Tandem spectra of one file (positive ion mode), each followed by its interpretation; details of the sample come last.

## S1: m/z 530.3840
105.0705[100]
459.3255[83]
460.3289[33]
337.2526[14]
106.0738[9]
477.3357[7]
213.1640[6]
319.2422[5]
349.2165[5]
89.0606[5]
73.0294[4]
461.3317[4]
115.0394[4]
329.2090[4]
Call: Ion C32H52NO5+, likely [M+NH4]+ of C32H48O5; structure open. Class: Steroids and steroid derivatives. Confidence 0.97. Retention time: 15.7 min.
Peak formulas, by exact mass: 73.0294 C3H5O2+; 105.0705 C8H9+; 115.0394 C5H7O3+; 213.1640 C16H21+; 337.2526 C24H33O+; 459.3255 C32H43O2+
Candidates for C32H48O5 [M+NH4]+, with the chance of each: Cc1ccc(COC(=O)CCC(C)C2CCC3C4C(O)CC5CC(O)CCC5(C)C4CC(O)C23C)cc1 17%; CC(CCC(=O)OCCc1ccccc1)C1CCC2C3C(O)CC4CC(O)CCC4(C)C3CC(O)C12C (in silico) 9%; none of these 74%

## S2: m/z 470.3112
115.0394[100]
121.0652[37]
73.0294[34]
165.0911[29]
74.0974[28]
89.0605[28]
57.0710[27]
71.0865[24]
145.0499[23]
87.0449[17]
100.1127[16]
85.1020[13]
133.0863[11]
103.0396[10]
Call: The ion is C25H44NO7+. Class: Benzene and substituted derivatives. Confidence 0.96. Retention time: 15.5 min.
Peak formulas, by exact mass: 57.0710 C4H9+; 71.0865 C5H11+; 73.0294 C3H5O2+; 85.1020 C6H13+; 87.0449 C4H7O2+; 103.0396 C4H7O3+; 115.0394 C5H7O3+; 121.0652 C8H9O+; 145.0499 C6H9O4+; 165.0911 C10H13O2+

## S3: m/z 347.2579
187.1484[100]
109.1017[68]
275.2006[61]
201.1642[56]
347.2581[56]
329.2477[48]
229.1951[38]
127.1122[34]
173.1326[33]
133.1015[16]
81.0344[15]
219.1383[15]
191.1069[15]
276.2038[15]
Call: The ion is C22H35O3+. Confidence 1.00. Retention time: 15.7 min.
Peak formulas, by exact mass: 81.0344 C5H5O+; 109.1017 C8H13+; 127.1122 C8H15O+; 133.1015 C10H13+; 173.1326 C13H17+; 187.1484 C14H19+; 191.1069 C12H15O2+; 201.1642 C15H21+; 219.1383 C14H19O2+; 229.1951 C17H25+; 275.2006 C18H27O2+; 329.2477 C22H33O2+; 347.2581 C22H35O3+ (precursor)

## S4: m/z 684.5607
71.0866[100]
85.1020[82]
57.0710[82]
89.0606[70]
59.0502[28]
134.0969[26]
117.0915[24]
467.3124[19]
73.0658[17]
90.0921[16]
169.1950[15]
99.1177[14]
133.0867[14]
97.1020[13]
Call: The ion is C36H78NO10+. Class: Organooxygen compounds. Confidence 1.00. Retention time: 15.6 min.
Peak formulas, by exact mass: 57.0710 C4H9+; 59.0502 C3H7O+; 71.0866 C5H11+; 73.0658 C4H9O+; 85.1020 C6H13+; 97.1020 C7H13+; 99.1177 C7H15+; 117.0915 C6H13O2+; 169.1950 C12H25+

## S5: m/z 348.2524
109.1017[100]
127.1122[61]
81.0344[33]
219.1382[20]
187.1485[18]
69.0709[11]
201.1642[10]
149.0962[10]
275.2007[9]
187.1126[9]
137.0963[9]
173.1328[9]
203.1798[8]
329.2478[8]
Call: Ion C21H34NO3+, likely [M+NH4]+ of C21H30O3; structure open. Confidence 0.98. Retention time: 15.6 min.
Peak formulas, by exact mass: 69.0709 C5H9+; 81.0344 C5H5O+; 109.1017 C8H13+; 127.1122 C8H15O+; 137.0963 C9H13O+; 149.0962 C10H13O+; 173.1328 C13H17+; 187.1126 C13H15O+; 187.1485 C14H19+; 201.1642 C15H21+; 203.1798 C15H23+; 219.1382 C14H19O2+; 275.2007 C18H27O2+

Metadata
Species: Fusarium fujikuroi
Mass spectrometer: Q Exactive
Study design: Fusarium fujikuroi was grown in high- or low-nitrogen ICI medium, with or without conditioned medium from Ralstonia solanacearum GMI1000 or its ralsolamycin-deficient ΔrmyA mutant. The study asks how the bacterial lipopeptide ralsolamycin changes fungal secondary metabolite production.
Sample: medium: high-nitrogen ICI medium (60 mM NH4NO3); material: culture extract; treatment: conditioned medium of R. solanacearum GMI1000 (ralsolamycin producer)
Dataset: Fusarium
Keywords: Co-Culture 10% ICI 100% ICI
